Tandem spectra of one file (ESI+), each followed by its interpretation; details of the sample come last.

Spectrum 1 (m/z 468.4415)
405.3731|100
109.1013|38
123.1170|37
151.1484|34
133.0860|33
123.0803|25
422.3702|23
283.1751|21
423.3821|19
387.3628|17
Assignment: C29H58NO3+; most likely C29H54O3 as [M+NH4]+. No structure assigned. Observed at 517 s.
Annotated peaks: m/z 423.3821 C27H51O3+ (loss of C2H7N); m/z 405.3731 C27H49O2+ (loss of C2H9NO); m/z 387.3628 C27H47O+ (loss of C2H11NO2); m/z 151.1484 C11H19+; m/z 123.1170 C9H15+; m/z 123.0803 C8H11O+; m/z 109.1013 C8H13+

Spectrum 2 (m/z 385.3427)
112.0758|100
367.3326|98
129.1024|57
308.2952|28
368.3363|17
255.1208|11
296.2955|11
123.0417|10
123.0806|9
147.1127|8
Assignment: C22H45N2O3+; most likely C22H44N2O3 as [M+H]+. No structure assigned. Likely class: Carboxylic acids and derivatives. Observed at 462 s.
Annotated peaks: m/z 367.3326 C22H43N2O2+ (loss of H2O); m/z 308.2952 C20H38NO+ (loss of C2H7NO2); m/z 296.2955 C19H38NO+ (loss of C3H7NO2); m/z 147.1127 C6H15N2O2+; m/z 129.1024 C6H13N2O+; m/z 123.0806 C8H11O+; m/z 112.0758 C6H10NO+

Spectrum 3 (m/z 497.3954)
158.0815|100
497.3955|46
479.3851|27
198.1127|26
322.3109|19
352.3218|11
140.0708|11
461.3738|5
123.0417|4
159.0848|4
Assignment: C28H53N2O5+; most likely C28H52N2O5 as [M+H]+. No structure assigned. Observed at 423 s.
Annotated peaks: m/z 497.3955 C28H53N2O5+ (precursor); m/z 479.3851 C28H51N2O4+ (loss of H2O); m/z 461.3738 C28H49N2O3+ (loss of 2 H2O); m/z 352.3218 C22H42NO2+; m/z 322.3109 C21H40NO+; m/z 198.1127 C10H16NO3+; m/z 158.0815 C7H12NO3+; m/z 140.0708 C7H10NO2+

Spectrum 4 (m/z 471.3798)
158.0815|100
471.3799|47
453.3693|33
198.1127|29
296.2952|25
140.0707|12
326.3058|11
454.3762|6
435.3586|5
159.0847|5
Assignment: C26H51N2O5+; most likely C26H50N2O5 as [M+H]+. No structure assigned. Observed at 416 s.
Annotated peaks: m/z 471.3799 C26H51N2O5+ (precursor); m/z 453.3693 C26H49N2O4+ (loss of H2O); m/z 435.3586 C26H47N2O3+ (loss of 2 H2O); m/z 326.3058 C20H40NO2+; m/z 296.2952 C19H38NO+; m/z 198.1127 C10H16NO3+; m/z 158.0815 C7H12NO3+; m/z 140.0707 C7H10NO2+

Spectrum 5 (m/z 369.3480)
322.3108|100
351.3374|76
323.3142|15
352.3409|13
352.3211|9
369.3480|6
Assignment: C22H45N2O2+; most likely C22H44N2O2 as [M+H]+. No structure assigned. Observed at 416 s.
Annotated peaks: m/z 369.3480 C22H45N2O2+ (precursor); m/z 352.3211 C22H42NO2+ (loss of NH3); m/z 351.3374 C22H43N2O+ (loss of H2O); m/z 322.3108 C21H40NO+ (loss of CH5NO)

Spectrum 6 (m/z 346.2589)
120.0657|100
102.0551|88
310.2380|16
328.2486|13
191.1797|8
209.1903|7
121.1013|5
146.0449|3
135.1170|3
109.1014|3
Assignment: C18H36NO5+; most likely C18H35NO5 as [M+H]+. No structure assigned. Likely class: Carboxylic acids and derivatives. Observed at 395 s.
Annotated peaks: m/z 328.2486 C18H34NO4+ (loss of H2O); m/z 310.2380 C18H32NO3+ (loss of 2 H2O); m/z 209.1903 C14H25O+; m/z 121.1013 C9H13+; m/z 120.0657 C4H10NO3+; m/z 102.0551 C4H8NO2+

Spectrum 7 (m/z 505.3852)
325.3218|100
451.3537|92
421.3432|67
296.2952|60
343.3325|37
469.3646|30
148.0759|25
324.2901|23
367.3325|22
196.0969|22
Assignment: C26H53N2O7+; most likely C26H52N2O7 as [M+H]+. No structure assigned. Observed at 392 s.
Annotated peaks: m/z 469.3646 C26H49N2O5+ (loss of 2 H2O); m/z 451.3537 C26H47N2O4+ (loss of 3 H2O); m/z 421.3432 C25H45N2O3+ (loss of CH8O4); m/z 367.3325 C22H43N2O2+; m/z 343.3325 C20H43N2O2+; m/z 325.3218 C20H41N2O+; m/z 324.2901 C20H38NO2+; m/z 296.2952 C19H38NO+; m/z 196.0969 C10H14NO3+; m/z 148.0759 C9H10NO+

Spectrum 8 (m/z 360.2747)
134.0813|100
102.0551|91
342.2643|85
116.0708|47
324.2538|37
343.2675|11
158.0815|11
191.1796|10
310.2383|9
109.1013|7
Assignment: C19H38NO5+; most likely C19H37NO5 as [M+H]+. No structure assigned. Observed at 422 s.
Annotated peaks: m/z 342.2643 C19H36NO4+ (loss of H2O); m/z 324.2538 C19H34NO3+ (loss of 2 H2O); m/z 310.2383 C18H32NO3+ (loss of CH6O2); m/z 191.1796 C14H23+; m/z 158.0815 C7H12NO3+; m/z 134.0813 C5H12NO3+; m/z 116.0708 C5H10NO2+; m/z 109.1013 C8H13+; m/z 102.0551 C4H8NO2+

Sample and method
Species: Paraburkholderia sp. GV072
Mass spectrometer: Q Exactive
Method: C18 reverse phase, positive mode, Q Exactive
Medium: R2A
Extract: methanol-water (1:1)
Material: culture supernatant
Strain: Paraburkholderia sp. GV072
Title: Populus trees 153 microbial isolates
